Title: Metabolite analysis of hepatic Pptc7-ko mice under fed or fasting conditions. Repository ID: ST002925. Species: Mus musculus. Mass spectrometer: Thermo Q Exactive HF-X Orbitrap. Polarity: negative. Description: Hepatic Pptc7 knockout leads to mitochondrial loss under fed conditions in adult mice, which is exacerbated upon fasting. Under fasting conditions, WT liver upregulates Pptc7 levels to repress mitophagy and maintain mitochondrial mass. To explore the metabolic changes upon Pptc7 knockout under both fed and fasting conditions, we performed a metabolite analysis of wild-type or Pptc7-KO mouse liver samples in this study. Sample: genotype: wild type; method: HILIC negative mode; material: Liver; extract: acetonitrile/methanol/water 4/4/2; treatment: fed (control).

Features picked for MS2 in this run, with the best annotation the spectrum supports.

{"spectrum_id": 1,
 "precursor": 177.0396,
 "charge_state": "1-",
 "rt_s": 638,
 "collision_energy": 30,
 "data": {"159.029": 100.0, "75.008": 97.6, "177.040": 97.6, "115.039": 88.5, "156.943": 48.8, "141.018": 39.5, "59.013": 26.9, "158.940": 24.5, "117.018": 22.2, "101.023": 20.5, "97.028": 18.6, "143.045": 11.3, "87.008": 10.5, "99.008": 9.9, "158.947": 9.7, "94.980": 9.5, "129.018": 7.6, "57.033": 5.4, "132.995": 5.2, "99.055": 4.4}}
Ion formula probably C6H9O6-. This ion alone may not settle the call.
Peak formulas, by exact mass: 177.040: precursor; 159.029: C6H7O5- (H2O lost); 141.018: C6H5O4- (2 H2O lost); 129.018: C5H5O4- (CH4O2 lost); 117.018: C4H5O4- (C2H4O2 lost); 115.039: C5H7O3- (CH2O3 lost); 101.023: C4H5O3- (C2H4O3 lost); 99.008: C4H3O3- (C2H6O3 lost); 97.028: C5H5O2- (CH4O4 lost); 87.008: C3H3O3- (C3H6O3 lost); 75.008: C2H3O3- (C4H6O3 lost); 59.013: C2H3O2- (C4H6O4 lost); 57.033: C3H5O- (C3H4O5 lost)

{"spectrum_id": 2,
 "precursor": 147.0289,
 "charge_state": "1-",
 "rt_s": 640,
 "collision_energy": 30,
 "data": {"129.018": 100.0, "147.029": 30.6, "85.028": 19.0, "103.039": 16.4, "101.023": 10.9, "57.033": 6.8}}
Composition C5H7O5-; not identified further. Likely class: Hydroxy acids and derivatives.
Peak formulas, by exact mass: 147.029: precursor; 129.018: C5H5O4- (H2O lost); 103.039: C4H7O3- (CO2 lost); 101.023: C4H5O3- (CH2O2 lost); 85.028: C4H5O2- (CH2O3 lost); 57.033: C3H5O- (C2H2O4 lost)

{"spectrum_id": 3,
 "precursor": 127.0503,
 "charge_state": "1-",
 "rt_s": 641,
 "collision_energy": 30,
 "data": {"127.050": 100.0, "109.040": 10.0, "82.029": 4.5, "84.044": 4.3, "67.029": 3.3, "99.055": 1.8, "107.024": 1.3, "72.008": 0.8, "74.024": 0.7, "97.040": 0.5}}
Composition C5H7N2O2-; not identified further.
Peak formulas, by exact mass: 127.050: precursor; 109.040: C5H5N2O- (H2O lost); 99.055: C4H7N2O- (CO lost); 97.040: C4H5N2O- (CH2O lost); 84.044: C4H6NO- (HNCO lost); 82.029: C4H4NO- (CH3NO lost); 74.024: C2H4NO2- (C3H3N lost); 72.008: C2H2NO2- (C3H5N lost); 67.029: C3H3N2- (C2H4O2 lost)

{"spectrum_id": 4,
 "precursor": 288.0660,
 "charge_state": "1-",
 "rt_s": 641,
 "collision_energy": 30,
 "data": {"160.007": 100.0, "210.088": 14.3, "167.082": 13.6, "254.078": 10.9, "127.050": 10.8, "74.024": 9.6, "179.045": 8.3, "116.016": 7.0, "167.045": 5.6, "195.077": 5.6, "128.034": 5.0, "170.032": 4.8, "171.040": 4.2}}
Likely formula C10H15N3O5S ([M-H]-, ion C10H14N3O5S-). Likely class: Carboxylic acids and derivatives.
Ranked candidates for C10H15N3O5S [M-H]-: O=C(O)CNC(=O)C(CS)NC(=O)C1CCC(=O)N1 (in silico) 12%; O=C(O)CNC(=O)C(CS)NC1=NC(C(=O)O)CC1 5%; NC(CCC1=NC(C(=O)NCC(=O)O)CS1)C(=O)O 5%; NC1CCC(=O)NC(C(=O)NCC(=O)O)CSC1=O 4%; O=C(O)CNC(=O)C1CSC2(CCC(C(=O)O)N2)N1 3%; none of these 71%
Peak formulas, by exact mass: 254.078: C10H12N3O5- (H2S lost); 210.088: C9H12N3O3- (CH2O2S lost); 195.077: C9H11N2O3- (CH3NO2S lost); 179.045: C8H7N2O3- (C2H7NO2S lost); 171.040: C6H7N2O4- (C4H7NOS lost); 167.082: C8H11N2O2- (C2H3NO3S lost); 167.045: C7H7N2O3- (C3H7NO2S lost); 160.007: C5H6NO3S- (C5H8N2O2 lost); 128.034: C5H6NO3- (C5H8N2O2S lost); 127.050: C5H7N2O2- (C5H7NO3S lost); 116.016: C4H6NOS- (C6H8N2O4 lost); 74.024: C2H4NO2-

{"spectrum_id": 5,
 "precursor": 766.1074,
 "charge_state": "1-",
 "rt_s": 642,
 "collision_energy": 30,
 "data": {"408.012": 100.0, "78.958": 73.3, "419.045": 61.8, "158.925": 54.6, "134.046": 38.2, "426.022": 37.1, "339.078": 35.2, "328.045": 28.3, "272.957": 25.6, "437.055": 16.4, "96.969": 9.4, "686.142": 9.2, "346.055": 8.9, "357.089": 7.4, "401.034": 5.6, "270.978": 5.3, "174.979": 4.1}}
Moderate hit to Coenzyme a, CC(C)(COP(=O)(O)OP(=O)(O)OCC1OC(n2cnc3c(N)ncnc32)C(O)C1OP(=O)(O)O)C(O)C(=O)NCCC(=O)NCCS; C21H36N7O16P3S as [M-H]-. The formula is firmer than the structure. Class: Nucleosides, nucleotides, and analogues > Purine nucleotides.
Peak formulas, by exact mass: 174.979: C5H4O5P-; 134.046: C5H4N5-
